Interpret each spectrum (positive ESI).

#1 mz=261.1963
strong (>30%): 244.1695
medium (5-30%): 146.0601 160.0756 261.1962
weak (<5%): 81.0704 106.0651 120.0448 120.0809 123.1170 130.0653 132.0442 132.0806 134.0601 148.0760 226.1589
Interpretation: The ion is C16H25N2O+. Confidence 0.99. RT 390 s.
Annotated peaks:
- 261.1962: precursor
- 244.1695: C16H22NO+ (NH3 lost)
- 226.1589: C16H20N+ (H2O + NH3 lost)
- 160.0756: C10H10NO+
- 146.0601: C9H8NO+
- 134.0601: C8H8NO+

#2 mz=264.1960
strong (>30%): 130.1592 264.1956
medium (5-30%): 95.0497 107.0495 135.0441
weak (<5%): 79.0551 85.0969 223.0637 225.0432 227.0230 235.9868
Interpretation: Ion C16H26NO2+, likely [M+H]+ of C16H25NO2; structure open. Confidence 0.98. RT 391 s.
Annotated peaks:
- 264.1956: precursor
- 135.0441: C8H7O2+
- 130.1592: C8H20N+
- 107.0495: C7H7O+
- 95.0497: C6H7O+
- 79.0551: C6H7+
Candidates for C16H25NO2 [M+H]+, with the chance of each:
- 42% 2-(octylamino)-2-phenylacetic acid, CCCCCCCCNC(C(=O)O)c1ccccc1
- 4% CCCCCC(CC)NC(C(=O)O)c1ccccc1
- 4% 2-(2-hydroxyphenyl)-N-octylacetamide, CCCCCCCCNC(=O)Cc1ccccc1O
- 50% other

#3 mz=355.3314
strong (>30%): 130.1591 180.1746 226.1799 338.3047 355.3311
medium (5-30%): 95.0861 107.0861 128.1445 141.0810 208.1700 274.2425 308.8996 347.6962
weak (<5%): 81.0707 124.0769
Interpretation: Tentative composition C21H43N2O2+. Confidence 0.83. RT 393 s.
Annotated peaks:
- 355.3311: precursor
- 338.3047: C21H40NO2+ (NH3 lost)
- 226.1799: C13H24NO2+
- 180.1746: C12H22N+
- 130.1591: C8H20N+
- 128.1445: C8H18N+
- 124.0769: C7H10NO+
- 107.0861: C8H11+
- 95.0861: C7H11+
- 81.0707: C6H9+

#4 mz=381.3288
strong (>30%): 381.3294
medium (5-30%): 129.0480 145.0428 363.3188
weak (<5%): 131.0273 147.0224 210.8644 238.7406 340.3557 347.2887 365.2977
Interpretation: Unknown. RT 398 s.

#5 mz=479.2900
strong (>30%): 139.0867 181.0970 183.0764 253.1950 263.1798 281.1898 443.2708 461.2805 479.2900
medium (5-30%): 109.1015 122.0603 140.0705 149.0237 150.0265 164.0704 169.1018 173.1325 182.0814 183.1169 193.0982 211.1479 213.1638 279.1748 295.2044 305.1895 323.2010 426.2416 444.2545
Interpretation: Formula C29H38N2O4, ion [M+H]+. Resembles Ikarugamycin (c1(O)[nH]c2c(O)c1C(=O)C=CC1CC3C(C=CC4C(CC)C(C)CC43)C1CC=CC(=O)NCCC2) but not peak for peak; possibly an isomer. RT 403 s.
Annotated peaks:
- 479.2900: precursor
- 461.2805: C29H37N2O3+ (H2O lost)
- 323.2010: C22H27O2+
- 305.1895: C22H25O+
- 281.1898: C20H25O+
- 279.1748: C20H23O+
- 263.1798: C20H23+
- 253.1950: C19H25+
- 213.1638: C16H21+
- 211.1479: C16H19+
- 193.0982: C10H13N2O2+
- 183.1169: C14H15+
- 183.0764: C8H11N2O3+
- 182.0814: C9H12NO3+
- 181.0970: C9H13N2O2+
- 173.1325: C13H17+
- 169.1018: C13H13+
- 164.0704: C9H10NO2+
- 140.0705: C7H10NO2+
- 139.0867: C7H11N2O+
- 122.0603: C7H8NO+
- 109.1015: C8H13+

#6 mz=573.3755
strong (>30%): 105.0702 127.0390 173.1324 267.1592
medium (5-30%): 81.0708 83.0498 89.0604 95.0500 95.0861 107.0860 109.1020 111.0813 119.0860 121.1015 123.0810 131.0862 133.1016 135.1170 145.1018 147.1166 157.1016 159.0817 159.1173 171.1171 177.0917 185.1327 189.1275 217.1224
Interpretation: The ion is C34H53O7+. Confidence 0.99. RT 415 s.
Annotated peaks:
- 267.1592: C15H23O4+
- 217.1224: C14H17O2+
- 189.1275: C13H17O+
- 185.1327: C14H17+
- 177.0917: C11H13O2+
- 173.1324: C13H17+
- 171.1171: C13H15+
- 159.1173: C12H15+
- 159.0817: C11H11O+
- 157.1016: C12H13+
- 147.1166: C11H15+
- 145.1018: C11H13+
- 135.1170: C10H15+
- 133.1016: C10H13+
- 131.0862: C10H11+
- 127.0390: C6H7O3+
- 123.0810: C8H11O+
- 121.1015: C9H13+
- 119.0860: C9H11+
- 111.0813: C7H11O+
- 109.1020: C8H13+
- 107.0860: C8H11+
- 105.0702: C8H9+
- 95.0861: C7H11+
- 95.0500: C6H7O+
- 83.0498: C5H7O+
- 81.0708: C6H9+

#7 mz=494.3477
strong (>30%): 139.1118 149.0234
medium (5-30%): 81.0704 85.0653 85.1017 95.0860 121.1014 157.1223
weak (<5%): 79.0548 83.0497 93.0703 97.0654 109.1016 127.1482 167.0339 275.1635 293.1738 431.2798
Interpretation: The ion is C28H48NO6+. Confidence 0.98. RT 419 s.
Annotated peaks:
- 157.1223: C9H17O2+
- 149.0234: C8H5O3+
- 139.1118: C9H15O+
- 127.1482: C9H19+
- 121.1014: C9H13+
- 95.0860: C7H11+
- 93.0703: C7H9+
- 85.1017: C6H13+
- 85.0653: C5H9O+
- 81.0704: C6H9+

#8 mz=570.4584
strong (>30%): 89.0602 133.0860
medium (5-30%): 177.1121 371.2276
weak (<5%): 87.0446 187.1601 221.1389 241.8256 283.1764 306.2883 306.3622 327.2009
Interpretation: Ion C29H64NO9+, likely [M+NH4]+ of C29H60O9; structure open. Class: Organooxygen compounds. Confidence 0.96. RT 423 s.
Annotated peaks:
- 371.2276: C16H35O9+
- 221.1389: C10H21O5+
- 177.1121: C8H17O4+
- 133.0860: C6H13O3+
- 89.0602: C4H9O2+
Candidates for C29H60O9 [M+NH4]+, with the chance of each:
- 26% CCCCCCCCCCCC(C)OCCOCCOCCOCCOCCOCCOCCOCCO
- 14% CCCCCCCCCCCCCOCCOCCOCCOCCOCCOCCOCCOCCO
- 4% CCCCCCCCCCC(CC)OCCOCCOCCOCCOCCOCCOCCOCCO (in silico)
- 3% CCCCCCC(CCCCCC)OCCOCCOCCOCCOCCOCCOCCOCCO (in silico)
- 53% other

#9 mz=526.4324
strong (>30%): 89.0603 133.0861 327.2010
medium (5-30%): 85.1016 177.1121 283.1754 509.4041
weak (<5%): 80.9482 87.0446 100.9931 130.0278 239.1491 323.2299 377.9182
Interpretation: Ion C27H60NO8+, likely [M+NH4]+ of C27H56O8; structure open. Class: Organooxygen compounds. Confidence 0.99. RT 423 s.
Annotated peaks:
- 509.4041: C27H57O8+ (NH3 lost)
- 327.2010: C14H31O8+
- 283.1754: C12H27O7+
- 85.1016: C6H13+
Candidates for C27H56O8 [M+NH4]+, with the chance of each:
- 19% CCCCCCCCCCCCCOCCOCCOCCOCCOCCOCCOCCO
- 10% CCCCCCCCCCCC(C)OCCOCCOCCOCCOCCOCCOCCO (in silico)
- 71% other

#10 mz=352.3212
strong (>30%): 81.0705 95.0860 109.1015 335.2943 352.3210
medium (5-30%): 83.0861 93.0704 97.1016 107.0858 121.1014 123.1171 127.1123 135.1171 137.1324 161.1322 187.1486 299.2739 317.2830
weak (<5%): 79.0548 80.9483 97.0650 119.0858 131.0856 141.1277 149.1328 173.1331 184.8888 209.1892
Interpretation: The ion is C22H42NO2+. Confidence 1.00. RT 423 s.
Annotated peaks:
- 352.3210: precursor
- 335.2943: C22H39O2+ (NH3 lost)
- 299.2739: C22H35+ (2 H2O + NH3 lost)
- 187.1486: C14H19+
- 173.1331: C13H17+
- 161.1322: C12H17+
- 149.1328: C11H17+
- 141.1277: C9H17O+
- 137.1324: C10H17+
- 135.1171: C10H15+
- 131.0856: C10H11+
- 127.1123: C8H15O+
- 123.1171: C9H15+
- 121.1014: C9H13+
- 119.0858: C9H11+
- 109.1015: C8H13+
- 107.0858: C8H11+
- 97.1016: C7H13+
- 97.0650: C6H9O+
- 95.0860: C7H11+
- 93.0704: C7H9+
- 83.0861: C6H11+
- 81.0705: C6H9+
- 79.0548: C6H7+

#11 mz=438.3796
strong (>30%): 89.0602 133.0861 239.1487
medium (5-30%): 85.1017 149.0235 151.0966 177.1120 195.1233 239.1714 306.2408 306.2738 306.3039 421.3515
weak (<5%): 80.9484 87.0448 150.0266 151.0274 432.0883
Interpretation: Ion C23H52NO6+, likely [M+NH4]+ of C23H48O6; structure open. Class: Organooxygen compounds. Confidence 0.96. RT 425 s.
Annotated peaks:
- 421.3515: C23H49O6+ (NH3 lost)
- 239.1487: C10H23O6+
- 195.1233: C8H19O5+
- 151.0966: C6H15O4+
- 85.1017: C6H13+
Candidates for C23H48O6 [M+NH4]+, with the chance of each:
- 30% 2-[2-[2-[2-(2-tridecoxyethoxy)ethoxy]ethoxy]ethoxy]ethanol, CCCCCCCCCCCCCOCCOCCOCCOCCOCCO
- 70% other

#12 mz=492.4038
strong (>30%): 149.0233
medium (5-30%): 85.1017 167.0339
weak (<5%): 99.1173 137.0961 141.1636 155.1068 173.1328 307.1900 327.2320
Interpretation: Ion C30H54NO4+, likely [M+NH4]+ of C30H50O4; structure open. Class: Benzene and substituted derivatives. Confidence 0.92. RT 426 s.
Annotated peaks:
- 167.0339: C8H7O4+
- 149.0233: C8H5O3+
- 85.1017: C6H13+
Candidates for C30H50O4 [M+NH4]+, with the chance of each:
- 4% Diundecyl phthalate, CCCCCCCCCCCOC(=O)c1ccccc1C(=O)OCCCCCCCCCCC
- 3% bis(9-methyldecyl) benzene-1,4-dicarboxylate, CC(C)CCCCCCCCOC(=O)c1ccc(C(=O)OCCCCCCCCC(C)C)cc1
- 3% CCCCCCCCCCCCOC(=O)c1ccc(C(=O)OCCCCCCCCCC)cc1 (in silico)
- 90% other

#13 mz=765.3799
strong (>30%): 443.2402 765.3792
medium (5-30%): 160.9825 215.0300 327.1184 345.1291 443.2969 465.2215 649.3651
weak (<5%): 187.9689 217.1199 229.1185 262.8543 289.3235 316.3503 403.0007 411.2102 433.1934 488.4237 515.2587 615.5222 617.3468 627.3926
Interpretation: No annotation. RT 427 s.

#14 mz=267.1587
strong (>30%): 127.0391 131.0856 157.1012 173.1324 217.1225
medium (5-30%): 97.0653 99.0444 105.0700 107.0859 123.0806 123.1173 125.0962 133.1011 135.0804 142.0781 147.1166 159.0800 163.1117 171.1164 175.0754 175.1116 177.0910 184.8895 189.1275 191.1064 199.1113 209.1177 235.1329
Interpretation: The ion is C15H23O4+. Confidence 0.98. RT 430 s.
Annotated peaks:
- 235.1329: C14H19O3+ (CH4O lost)
- 217.1225: C14H17O2+ (CH6O2 lost)
- 209.1177: C12H17O3+ (C3H6O lost)
- 199.1113: C14H15O+ (CH8O3 lost)
- 191.1064: C12H15O2+ (C3H8O2 lost)
- 189.1275: C13H17O+ (C2H6O3 lost)
- 177.0910: C11H13O2+ (C4H10O2 lost)
- 175.1116: C12H15O+ (C3H8O3 lost)
- 173.1324: C13H17+ (C2H6O4 lost)
- 171.1164: C13H15+ (C2H8O4 lost)
- 163.1117: C11H15O+
- 157.1012: C12H13+
- 147.1166: C11H15+
- 135.0804: C9H11O+
- 133.1011: C10H13+
- 131.0856: C10H11+
- 127.0391: C6H7O3+
- 125.0962: C8H13O+
- 123.1173: C9H15+
- 123.0806: C8H11O+
- 107.0859: C8H11+
- 105.0700: C8H9+
- 99.0444: C5H7O2+
- 97.0653: C6H9O+

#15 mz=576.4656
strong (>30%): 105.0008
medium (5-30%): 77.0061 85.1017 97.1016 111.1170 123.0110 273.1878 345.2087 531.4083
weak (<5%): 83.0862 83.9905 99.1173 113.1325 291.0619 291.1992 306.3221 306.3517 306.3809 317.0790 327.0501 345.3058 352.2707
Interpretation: Ion C32H66NO5S+, likely [M+NH4]+ of C32H62O5S; structure open. Class: Carboxylic acids and derivatives. Confidence 0.94. RT 433 s.
Annotated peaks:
- 531.4083: C30H59O5S+ (C2H7N lost)
- 291.1992: C15H31O3S+
- 273.1878: C15H29O2S+
- 123.0110: C3H7O3S+
- 111.1170: C8H15+
- 105.0008: C3H5O2S+
- 97.1016: C7H13+
- 85.1017: C6H13+
- 77.0061: C2H5OS+

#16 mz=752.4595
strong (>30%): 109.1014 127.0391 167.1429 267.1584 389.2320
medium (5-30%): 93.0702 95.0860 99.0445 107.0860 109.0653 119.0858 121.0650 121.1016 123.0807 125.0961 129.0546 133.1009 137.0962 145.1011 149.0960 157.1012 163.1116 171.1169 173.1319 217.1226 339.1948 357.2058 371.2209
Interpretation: Ion C40H66NO12+, likely [M+NH4]+ of C40H62O12; structure open. Confidence 0.97. RT 435 s.
Annotated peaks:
- 389.2320: C23H33O5+
- 371.2209: C23H31O4+
- 357.2058: C22H29O4+
- 339.1948: C22H27O3+
- 267.1584: C15H23O4+
- 217.1226: C14H17O2+
- 173.1319: C13H17+
- 171.1169: C13H15+
- 167.1429: C11H19O+
- 163.1116: C11H15O+
- 157.1012: C12H13+
- 149.0960: C10H13O+
- 145.1011: C11H13+
- 137.0962: C9H13O+
- 133.1009: C10H13+
- 129.0546: C6H9O3+
- 127.0391: C6H7O3+
- 125.0961: C8H13O+
- 123.0807: C8H11O+
- 121.1016: C9H13+
- 121.0650: C8H9O+
- 119.0858: C9H11+
- 109.1014: C8H13+
- 109.0653: C7H9O+
- 107.0860: C8H11+
- 99.0445: C5H7O2+
- 95.0860: C7H11+
- 93.0702: C7H9+

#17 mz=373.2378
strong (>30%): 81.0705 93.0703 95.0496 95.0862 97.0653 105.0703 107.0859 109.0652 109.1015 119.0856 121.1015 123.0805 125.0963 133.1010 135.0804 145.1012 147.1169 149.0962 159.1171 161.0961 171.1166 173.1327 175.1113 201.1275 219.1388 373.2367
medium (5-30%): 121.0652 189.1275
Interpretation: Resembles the [M+H]+ spectrum of 4-Androsten-11beta-ol-3,17-dione (CC12CC(O)C3C(CCC4=CC(=O)CCC43C)C1CCC2=O, m/z 303.1955); the precursor differs by +C4H6O. Ion C23H33O4+, neutral C23H32O4. The scaffold is a hypothesis. RT 436 s.
Annotated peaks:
- 373.2367: precursor
- 219.1388: C14H19O2+
- 201.1275: C14H17O+
- 189.1275: C13H17O+
- 175.1113: C12H15O+
- 171.1166: C13H15+
- 161.0961: C11H13O+
- 159.1171: C12H15+
- 149.0962: C10H13O+
- 147.1169: C11H15+
- 145.1012: C11H13+
- 135.0804: C9H11O+
- 133.1010: C10H13+
- 123.0805: C8H11O+
- 121.1015: C9H13+
- 121.0652: C8H9O+
- 119.0856: C9H11+
- 109.1015: C8H13+
- 109.0652: C7H9O+
- 107.0859: C8H11+
- 105.0703: C8H9+
- 97.0653: C6H9O+
- 95.0862: C7H11+
- 95.0496: C6H7O+
- 93.0703: C7H9+
- 81.0705: C6H9+

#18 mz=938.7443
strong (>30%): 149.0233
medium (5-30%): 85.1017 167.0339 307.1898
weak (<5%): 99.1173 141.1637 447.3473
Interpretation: No annotation. RT 439 s.

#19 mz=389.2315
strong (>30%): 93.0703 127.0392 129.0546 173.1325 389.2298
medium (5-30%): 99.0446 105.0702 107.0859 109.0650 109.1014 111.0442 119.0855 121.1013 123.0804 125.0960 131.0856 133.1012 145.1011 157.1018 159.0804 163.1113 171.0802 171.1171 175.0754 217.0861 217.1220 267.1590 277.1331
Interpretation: The ion is C23H33O5+. Confidence 1.00. RT 439 s.
Annotated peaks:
- 389.2298: precursor
- 267.1590: C15H23O4+
- 217.1220: C14H17O2+
- 217.0861: C13H13O3+
- 175.0754: C11H11O2+
- 173.1325: C13H17+
- 171.1171: C13H15+
- 171.0802: C12H11O+
- 163.1113: C11H15O+
- 159.0804: C11H11O+
- 157.1018: C12H13+
- 145.1011: C11H13+
- 133.1012: C10H13+
- 131.0856: C10H11+
- 129.0546: C6H9O3+
- 127.0392: C6H7O3+
- 125.0960: C8H13O+
- 123.0804: C8H11O+
- 121.1013: C9H13+
- 119.0855: C9H11+
- 111.0442: C6H7O2+
- 109.1014: C8H13+
- 109.0650: C7H9O+
- 107.0859: C8H11+
- 105.0702: C8H9+
- 99.0446: C5H7O2+
- 93.0703: C7H9+

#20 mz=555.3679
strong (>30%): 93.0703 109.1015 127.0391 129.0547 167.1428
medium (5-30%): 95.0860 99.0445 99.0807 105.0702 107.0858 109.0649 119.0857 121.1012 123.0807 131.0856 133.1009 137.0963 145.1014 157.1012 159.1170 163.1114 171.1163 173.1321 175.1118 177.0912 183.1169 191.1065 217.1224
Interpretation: The ion is C34H51O6+. Confidence 1.00. RT 441 s.
Annotated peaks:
- 217.1224: C14H17O2+
- 191.1065: C12H15O2+
- 183.1169: C14H15+
- 177.0912: C11H13O2+
- 175.1118: C12H15O+
- 173.1321: C13H17+
- 171.1163: C13H15+
- 167.1428: C11H19O+
- 163.1114: C11H15O+
- 159.1170: C12H15+
- 157.1012: C12H13+
- 145.1014: C11H13+
- 137.0963: C9H13O+
- 133.1009: C10H13+
- 131.0856: C10H11+
- 129.0547: C6H9O3+
- 127.0391: C6H7O3+
- 123.0807: C8H11O+
- 121.1012: C9H13+
- 119.0857: C9H11+
- 109.1015: C8H13+
- 109.0649: C7H9O+
- 107.0858: C8H11+
- 105.0702: C8H9+
- 99.0807: C6H11O+
- 99.0445: C5H7O2+
- 95.0860: C7H11+
- 93.0703: C7H9+

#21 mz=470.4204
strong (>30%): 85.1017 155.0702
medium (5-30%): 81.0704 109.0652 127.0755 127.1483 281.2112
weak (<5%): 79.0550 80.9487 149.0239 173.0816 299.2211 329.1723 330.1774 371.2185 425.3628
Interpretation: The ion is C28H56NO4+. Class: Fatty Acyls. Confidence 1.00. RT 443 s.
Annotated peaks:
- 155.0702: C8H11O3+
- 127.1483: C9H19+
- 127.0755: C7H11O2+
- 109.0652: C7H9O+
- 85.1017: C6H13+
- 81.0704: C6H9+

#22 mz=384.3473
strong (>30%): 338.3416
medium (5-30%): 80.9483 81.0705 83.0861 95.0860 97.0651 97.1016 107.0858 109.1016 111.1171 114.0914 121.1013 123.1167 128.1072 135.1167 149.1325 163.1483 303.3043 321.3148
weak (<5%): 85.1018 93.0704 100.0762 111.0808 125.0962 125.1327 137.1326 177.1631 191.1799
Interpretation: Ion C23H46NO3+, likely [M+H]+ of C23H45NO3; structure open. Confidence 0.98. RT 444 s.
Annotated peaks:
- 338.3416: C22H44NO+ (CH2O2 lost)
- 321.3148: C22H41O+ (CH5NO2 lost)
- 303.3043: C22H39+ (CH7NO3 lost)
- 163.1483: C12H19+
- 149.1325: C11H17+
- 137.1326: C10H17+
- 135.1167: C10H15+
- 128.1072: C7H14NO+
- 125.1327: C9H17+
- 123.1167: C9H15+
- 121.1013: C9H13+
- 114.0914: C6H12NO+
- 111.1171: C8H15+
- 109.1016: C8H13+
- 107.0858: C8H11+
- 100.0762: C5H10NO+
- 97.1016: C7H13+
- 97.0651: C6H9O+
- 95.0860: C7H11+
- 83.0861: C6H11+
- 81.0705: C6H9+
Candidates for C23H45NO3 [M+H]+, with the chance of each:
- 14% 23-amino-23-oxotricosanoic acid, NC(=O)CCCCCCCCCCCCCCCCCCCCCC(=O)O
- 86% other

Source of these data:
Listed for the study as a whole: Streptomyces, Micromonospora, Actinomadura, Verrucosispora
MS platform: Q Exactive
Study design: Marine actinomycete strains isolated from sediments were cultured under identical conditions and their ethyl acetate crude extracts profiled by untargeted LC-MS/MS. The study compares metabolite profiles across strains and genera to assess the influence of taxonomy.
Run details: method: Q Exactive, C18, positive mode; medium: medium A1; extract: ethyl acetate; time: 7 days; material: bacterial culture crude extract; strain: PTE-060
Dataset: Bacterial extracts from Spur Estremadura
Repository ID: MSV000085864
